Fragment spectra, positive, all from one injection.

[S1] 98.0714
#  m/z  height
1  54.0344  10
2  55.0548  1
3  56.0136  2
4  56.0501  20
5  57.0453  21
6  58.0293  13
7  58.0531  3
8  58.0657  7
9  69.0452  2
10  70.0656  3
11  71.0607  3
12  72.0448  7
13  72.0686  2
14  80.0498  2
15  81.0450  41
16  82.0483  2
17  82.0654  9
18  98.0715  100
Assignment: Composition C4H8N3+; not identified further. (p = 1.00). Eluted at 7.5 min.
Fragment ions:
- 98.0715 C4H8N3+ (precursor)
- 81.0450 C4H5N2+ (loss of NH3)
- 71.0607 C3H7N2+ (loss of HCN)
- 69.0452 C3H5N2+ (loss of CH3N)
- 58.0657 C3H8N+ (loss of CN2)
- 57.0453 C2H5N2+ (loss of C2H3N)
- 56.0501 C3H6N+ (loss of CH2N2)
- 54.0344 C3H4N+ (loss of CH4N2)

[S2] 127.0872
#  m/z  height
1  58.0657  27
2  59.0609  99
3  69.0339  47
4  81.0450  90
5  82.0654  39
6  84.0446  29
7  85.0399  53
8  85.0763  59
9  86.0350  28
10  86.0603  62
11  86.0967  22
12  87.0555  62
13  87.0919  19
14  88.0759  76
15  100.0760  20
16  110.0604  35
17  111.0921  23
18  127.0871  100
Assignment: Composition C6H11N2O+; not identified further. (p = 0.97). Eluted at 7.4 min.
Fragment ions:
- 127.0871 C6H11N2O+ (precursor)
- 110.0604 C6H8NO+ (loss of NH3)
- 100.0760 C5H10NO+ (loss of HCN)
- 88.0759 C4H10NO+ (loss of C2HN)
- 87.0555 C3H7N2O+ (loss of C3H4)
- 86.0603 C4H8NO+ (loss of C2H3N)
- 85.0763 C4H9N2+ (loss of C2H2O)
- 85.0399 C3H5N2O+ (loss of C3H6)
- 84.0446 C4H6NO+ (loss of C2H5N)
- 82.0654 C5H8N+ (loss of CH3NO)
- 81.0450 C4H5N2+ (loss of C2H6O)
- 69.0339 C4H5O+ (loss of C2H6N2)
- 59.0609 C2H7N2+ (loss of C4H4O)
- 58.0657 C3H8N+ (loss of C3H3NO)

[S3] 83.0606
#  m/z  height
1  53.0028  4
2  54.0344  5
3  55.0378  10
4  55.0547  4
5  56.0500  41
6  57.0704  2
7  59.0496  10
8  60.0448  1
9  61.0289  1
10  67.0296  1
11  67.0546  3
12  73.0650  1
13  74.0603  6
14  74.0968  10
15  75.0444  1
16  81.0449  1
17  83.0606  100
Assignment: Likely formula C4H6N2 ([M+H]+, ion C4H7N2+). (p = 0.98). Eluted at 7.3 min.
Chance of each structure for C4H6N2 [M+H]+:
- 1-Methylimidazole, Cn1ccnc1 0.36
- 4-methylimidazole, Cc1cnc[nH]1 0.07
- none of these 0.57
Fragment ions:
- 83.0606 C4H7N2+ (precursor)
- 56.0500 C3H6N+ (loss of HCN)
- 54.0344 C3H4N+ (loss of CH3N)

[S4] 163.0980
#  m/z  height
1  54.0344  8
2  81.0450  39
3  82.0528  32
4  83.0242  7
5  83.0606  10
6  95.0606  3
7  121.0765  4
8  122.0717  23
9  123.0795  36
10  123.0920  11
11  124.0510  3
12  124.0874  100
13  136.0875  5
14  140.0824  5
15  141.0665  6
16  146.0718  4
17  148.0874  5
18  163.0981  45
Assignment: Composition C8H11N4+; not identified further. (p = 0.94). Eluted at 7.7 min.
Fragment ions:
- 163.0981 C8H11N4+ (precursor)
- 136.0875 C7H10N3+ (loss of HCN)
- 124.0874 C6H10N3+ (loss of C2HN)
- 123.0920 C7H11N2+ (loss of CN2)
- 123.0795 C6H9N3+•
- 122.0717 C6H8N3+ (loss of C2H3N)
- 83.0606 C4H7N2+ (loss of C4H4N2)
- 81.0450 C4H5N2+ (loss of C4H6N2)
- 54.0344 C3H4N+

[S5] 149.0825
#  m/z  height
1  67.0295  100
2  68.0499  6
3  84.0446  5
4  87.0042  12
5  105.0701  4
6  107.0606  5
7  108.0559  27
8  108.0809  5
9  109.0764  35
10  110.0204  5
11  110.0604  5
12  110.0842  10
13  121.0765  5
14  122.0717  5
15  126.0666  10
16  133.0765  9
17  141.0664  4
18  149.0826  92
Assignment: Composition C7H9N4+; not identified further. (p = 0.99). Eluted at 7.3 min.
Chance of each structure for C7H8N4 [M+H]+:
- (2,6-dimethylpyrimidin-4-yl)cyanamide, Cc1cc(NC#N)nc(C)n1 0.07
- 5,7-dimethyl-[1,2,4]triazolo[1,5-a]pyrimidine, Cc1cc(C)n2ncnc2n1 0.03
- none of these 0.90
Fragment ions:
- 149.0826 C7H9N4+ (precursor)
- 122.0717 C6H8N3+ (loss of HCN)
- 109.0764 C6H9N2+ (loss of CN2)
- 108.0559 C5H6N3+ (loss of C2H3N)
- 107.0606 C6H7N2+ (loss of CH2N2)
- 68.0499 C4H6N+ (loss of C3H3N3)
- 67.0295 C3H3N2+ (loss of C4H6N2)

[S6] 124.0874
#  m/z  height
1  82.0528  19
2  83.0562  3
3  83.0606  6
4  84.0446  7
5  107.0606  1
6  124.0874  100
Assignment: Composition C6H10N3+; not identified further. (p = 1.00). Eluted at 7.4 min.
Fragment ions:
- 124.0874 C6H10N3+ (precursor)
- 107.0606 C6H7N2+ (loss of NH3)
- 83.0606 C4H7N2+ (loss of C2H3N)

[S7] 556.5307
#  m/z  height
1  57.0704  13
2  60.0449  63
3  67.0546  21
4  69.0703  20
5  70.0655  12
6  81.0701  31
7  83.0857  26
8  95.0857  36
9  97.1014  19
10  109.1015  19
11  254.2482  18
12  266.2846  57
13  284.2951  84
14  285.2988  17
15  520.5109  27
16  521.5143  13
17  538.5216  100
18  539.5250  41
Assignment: Likely formula C34H69NO4 ([M+H]+, ion C34H70NO4+). Likely class: Sphingolipids. (p = 0.99). Eluted at 7.2 min.
Fragment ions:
- 538.5216 C34H68NO3+ (loss of H2O)
- 520.5109 C34H66NO2+ (loss of 2 H2O)
- 284.2951 C18H38NO+
- 266.2846 C18H36N+
- 254.2482 C16H32NO+
- 109.1015 C8H13+
- 97.1014 C7H13+
- 95.0857 C7H11+
- 83.0857 C6H11+
- 81.0701 C6H9+
- 70.0655 C4H8N+
- 69.0703 C5H9+
- 67.0546 C5H7+
- 60.0449 C2H6NO+
- 57.0704 C4H9+

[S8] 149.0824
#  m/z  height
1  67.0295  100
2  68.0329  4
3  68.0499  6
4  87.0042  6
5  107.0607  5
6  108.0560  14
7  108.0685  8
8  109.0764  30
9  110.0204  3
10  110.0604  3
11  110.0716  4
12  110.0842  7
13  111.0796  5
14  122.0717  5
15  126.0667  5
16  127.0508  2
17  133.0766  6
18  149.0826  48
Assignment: Composition C7H9N4+; not identified further. (p = 0.99). Eluted at 7.5 min.
Fragment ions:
- 149.0826 C7H9N4+ (precursor)
- 122.0717 C6H8N3+ (loss of HCN)
- 109.0764 C6H9N2+ (loss of CN2)
- 108.0560 C5H6N3+ (loss of C2H3N)
- 107.0607 C6H7N2+ (loss of CH2N2)
- 68.0499 C4H6N+ (loss of C3H3N3)
- 67.0295 C3H3N2+ (loss of C4H6N2)

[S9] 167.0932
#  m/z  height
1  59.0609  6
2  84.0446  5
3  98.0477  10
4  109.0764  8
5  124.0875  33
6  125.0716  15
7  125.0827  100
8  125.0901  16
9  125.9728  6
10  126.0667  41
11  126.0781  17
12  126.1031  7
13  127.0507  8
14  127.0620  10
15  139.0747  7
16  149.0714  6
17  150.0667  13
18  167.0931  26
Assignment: Composition C7H11N4O+; not identified further. (p = 0.96). Eluted at 7.5 min.
Fragment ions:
- 167.0931 C7H11N4O+ (precursor)
- 150.0667 C7H8N3O+ (loss of NH3)
- 127.0620 C4H7N4O+ (loss of C3H4)
- 126.0667 C5H8N3O+ (loss of C2H3N)
- 125.0827 C5H9N4+ (loss of C2H2O)
- 125.0716 C6H9N2O+ (loss of CH2N2)
- 124.0875 C6H10N3+ (loss of HNCO)
- 109.0764 C6H9N2+ (loss of CH2N2O)
- 84.0446 C4H6NO+ (loss of C3H5N3)
- 59.0609 C2H7N2+

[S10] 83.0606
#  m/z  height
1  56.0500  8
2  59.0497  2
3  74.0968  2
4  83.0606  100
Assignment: Likely formula C4H6N2 ([M+H]+, ion C4H7N2+). Likely class: Azoles. (p = 0.98). Eluted at 7.7 min.
Chance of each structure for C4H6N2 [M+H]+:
- Fomepizole, Cc1cn[nH]c1 0.37
- 4-methylimidazole, Cc1cnc[nH]1 0.06
- none of these 0.57
Fragment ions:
- 83.0606 C4H7N2+ (precursor)
- 56.0500 C3H6N+ (loss of HCN)

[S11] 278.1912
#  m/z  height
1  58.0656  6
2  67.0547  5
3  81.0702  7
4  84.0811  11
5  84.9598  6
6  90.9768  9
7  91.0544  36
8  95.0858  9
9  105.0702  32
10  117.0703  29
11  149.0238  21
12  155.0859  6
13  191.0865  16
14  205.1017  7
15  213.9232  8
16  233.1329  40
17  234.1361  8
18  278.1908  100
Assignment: Composition C20H24N+; not identified further. Likely class: Dibenzocycloheptenes. (p = 1.00). Eluted at 7.9 min.
Fragment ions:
- 278.1908 C20H24N+ (precursor)
- 233.1329 C18H17+ (loss of C2H7N)
- 205.1017 C16H13+ (loss of C4H11N)
- 191.0865 C15H11+ (loss of C5H13N)
- 155.0859 C12H11+
- 117.0703 C9H9+
- 105.0702 C8H9+
- 95.0858 C7H11+
- 91.0544 C7H7+
- 84.0811 C5H10N+
- 81.0702 C6H9+
- 67.0547 C5H7+
- 58.0656 C3H8N+

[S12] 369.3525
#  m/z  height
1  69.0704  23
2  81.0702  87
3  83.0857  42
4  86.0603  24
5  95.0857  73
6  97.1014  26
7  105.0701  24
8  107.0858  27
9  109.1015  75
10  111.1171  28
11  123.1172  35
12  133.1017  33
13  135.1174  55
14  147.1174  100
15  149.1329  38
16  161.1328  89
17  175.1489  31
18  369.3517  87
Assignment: Composition C27H45+; not identified further. Likely class: Steroids and steroid derivatives. (p = 1.00). Eluted at 7.5 min.
Fragment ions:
- 369.3517 C27H45+ (precursor)
- 175.1489 C13H19+
- 161.1328 C12H17+
- 149.1329 C11H17+
- 147.1174 C11H15+
- 135.1174 C10H15+
- 133.1017 C10H13+
- 123.1172 C9H15+
- 111.1171 C8H15+
- 109.1015 C8H13+
- 107.0858 C8H11+
- 105.0701 C8H9+
- 97.1014 C7H13+
- 95.0857 C7H11+
- 83.0857 C6H11+
- 81.0702 C6H9+
- 69.0704 C5H9+

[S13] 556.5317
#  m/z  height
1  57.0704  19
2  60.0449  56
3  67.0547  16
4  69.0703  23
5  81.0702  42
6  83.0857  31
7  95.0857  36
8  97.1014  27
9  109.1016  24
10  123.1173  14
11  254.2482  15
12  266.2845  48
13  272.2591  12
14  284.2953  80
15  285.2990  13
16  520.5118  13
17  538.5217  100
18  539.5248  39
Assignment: Likely formula C34H69NO4 ([M+H]+, ion C34H70NO4+). (p = 0.98). Eluted at 7.5 min.
Fragment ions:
- 538.5217 C34H68NO3+ (loss of H2O)
- 520.5118 C34H66NO2+ (loss of 2 H2O)
- 284.2953 C18H38NO+
- 272.2591 C16H34NO2+
- 266.2845 C18H36N+
- 254.2482 C16H32NO+
- 123.1173 C9H15+
- 109.1016 C8H13+
- 97.1014 C7H13+
- 95.0857 C7H11+
- 83.0857 C6H11+
- 81.0702 C6H9+
- 69.0703 C5H9+
- 67.0547 C5H7+
- 60.0449 C2H6NO+
- 57.0704 C4H9+

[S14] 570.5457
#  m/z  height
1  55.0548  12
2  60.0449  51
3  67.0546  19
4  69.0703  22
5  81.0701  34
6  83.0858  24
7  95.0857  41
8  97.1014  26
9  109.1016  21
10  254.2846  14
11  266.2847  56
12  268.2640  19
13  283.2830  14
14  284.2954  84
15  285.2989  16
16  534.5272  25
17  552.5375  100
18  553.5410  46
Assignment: Likely formula C35H71NO4 ([M+H]+, ion C35H72NO4+). Likely class: Sphingolipids. (p = 0.99). Eluted at 7.3 min.
Fragment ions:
- 552.5375 C35H70NO3+ (loss of H2O)
- 534.5272 C35H68NO2+ (loss of 2 H2O)
- 284.2954 C18H38NO+
- 268.2640 C17H34NO+
- 266.2847 C18H36N+
- 254.2846 C17H36N+
- 109.1016 C8H13+
- 97.1014 C7H13+
- 95.0857 C7H11+
- 83.0858 C6H11+
- 81.0701 C6H9+
- 69.0703 C5H9+
- 67.0546 C5H7+
- 60.0449 C2H6NO+
- 55.0548 C4H7+

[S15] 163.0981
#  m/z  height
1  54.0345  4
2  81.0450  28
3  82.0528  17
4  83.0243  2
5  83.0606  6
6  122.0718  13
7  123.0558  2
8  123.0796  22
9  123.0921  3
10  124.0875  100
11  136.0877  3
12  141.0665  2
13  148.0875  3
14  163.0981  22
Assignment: Composition C8H11N4+; not identified further. (p = 0.94). Eluted at 7.5 min.
Fragment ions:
- 163.0981 C8H11N4+ (precursor)
- 124.0875 C6H10N3+ (loss of C2HN)
- 123.0796 C6H9N3+•
- 122.0718 C6H8N3+ (loss of C2H3N)
- 83.0606 C4H7N2+ (loss of C4H4N2)
- 81.0450 C4H5N2+ (loss of C4H6N2)

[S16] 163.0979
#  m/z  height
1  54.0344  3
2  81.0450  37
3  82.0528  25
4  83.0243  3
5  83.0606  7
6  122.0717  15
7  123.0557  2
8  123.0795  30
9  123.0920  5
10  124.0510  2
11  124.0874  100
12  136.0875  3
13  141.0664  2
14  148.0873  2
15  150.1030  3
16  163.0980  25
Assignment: Composition C8H11N4+; not identified further. (p = 0.94). Eluted at 7.3 min.
Fragment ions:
- 163.0980 C8H11N4+ (precursor)
- 124.0874 C6H10N3+ (loss of C2HN)
- 123.0920 C7H11N2+ (loss of CN2)
- 123.0795 C6H9N3+•
- 122.0717 C6H8N3+ (loss of C2H3N)
- 83.0606 C4H7N2+ (loss of C4H4N2)
- 81.0450 C4H5N2+ (loss of C4H6N2)

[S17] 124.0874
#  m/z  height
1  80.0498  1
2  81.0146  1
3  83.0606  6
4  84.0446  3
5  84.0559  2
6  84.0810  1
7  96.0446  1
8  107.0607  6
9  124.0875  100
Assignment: Composition C6H10N3+; not identified further. (p = 1.00). Eluted at 7.7 min.
Fragment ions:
- 124.0875 C6H10N3+ (precursor)
- 107.0607 C6H7N2+ (loss of NH3)
- 84.0810 C5H10N+ (loss of CN2)
- 84.0559 C3H6N3+ (loss of C3H4)
- 83.0606 C4H7N2+ (loss of C2H3N)
- 80.0498 C5H6N+ (loss of CH4N2)

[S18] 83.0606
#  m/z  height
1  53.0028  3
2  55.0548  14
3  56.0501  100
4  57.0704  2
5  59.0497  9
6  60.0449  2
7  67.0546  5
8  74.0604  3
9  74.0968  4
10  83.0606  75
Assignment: Likely formula C4H6N2 ([M+H]+, ion C4H7N2+). (p = 0.95). Eluted at 7.9 min.
Chance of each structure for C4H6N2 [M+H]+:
- Fomepizole, Cc1cn[nH]c1 0.29
- 4-methylimidazole, Cc1cnc[nH]1 0.06
- none of these 0.65
Fragment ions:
- 83.0606 C4H7N2+ (precursor)
- 56.0501 C3H6N+ (loss of HCN)

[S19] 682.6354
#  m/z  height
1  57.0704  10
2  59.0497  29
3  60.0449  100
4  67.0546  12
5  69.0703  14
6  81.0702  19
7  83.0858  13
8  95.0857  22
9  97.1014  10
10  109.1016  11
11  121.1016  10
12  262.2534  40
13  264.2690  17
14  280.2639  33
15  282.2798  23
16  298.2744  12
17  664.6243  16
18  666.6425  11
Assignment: Composition C42H84NO5+; not identified further. (p = 0.91). Eluted at 7.4 min.
Fragment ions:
- 664.6243 C42H82NO4+ (loss of H2O)
- 298.2744 C18H36NO2+
- 282.2798 C18H36NO+
- 280.2639 C18H34NO+
- 264.2690 C18H34N+
- 262.2534 C18H32N+
- 109.1016 C8H13+
- 97.1014 C7H13+
- 95.0857 C7H11+
- 83.0858 C6H11+
- 81.0702 C6H9+
- 69.0703 C5H9+
- 67.0546 C5H7+
- 60.0449 C2H6NO+
- 59.0497 C3H7O+
- 57.0704 C4H9+

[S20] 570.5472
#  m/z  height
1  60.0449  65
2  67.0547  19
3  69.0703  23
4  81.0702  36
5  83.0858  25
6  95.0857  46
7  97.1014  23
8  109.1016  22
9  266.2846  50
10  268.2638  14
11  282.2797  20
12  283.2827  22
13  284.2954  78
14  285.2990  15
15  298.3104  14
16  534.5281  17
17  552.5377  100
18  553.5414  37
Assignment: Likely formula C35H71NO4 ([M+H]+, ion C35H72NO4+). Likely class: Sphingolipids. (p = 0.99). Eluted at 7.6 min.
Fragment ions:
- 552.5377 C35H70NO3+ (loss of H2O)
- 534.5281 C35H68NO2+ (loss of 2 H2O)
- 298.3104 C19H40NO+
- 284.2954 C18H38NO+
- 282.2797 C18H36NO+
- 268.2638 C17H34NO+
- 266.2846 C18H36N+
- 109.1016 C8H13+
- 97.1014 C7H13+
- 95.0857 C7H11+
- 83.0858 C6H11+
- 81.0702 C6H9+
- 69.0703 C5H9+
- 67.0547 C5H7+
- 60.0449 C2H6NO+

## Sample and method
Sample origin: Mus musculus
Instrument: Q Exactive
Material: feces
Project: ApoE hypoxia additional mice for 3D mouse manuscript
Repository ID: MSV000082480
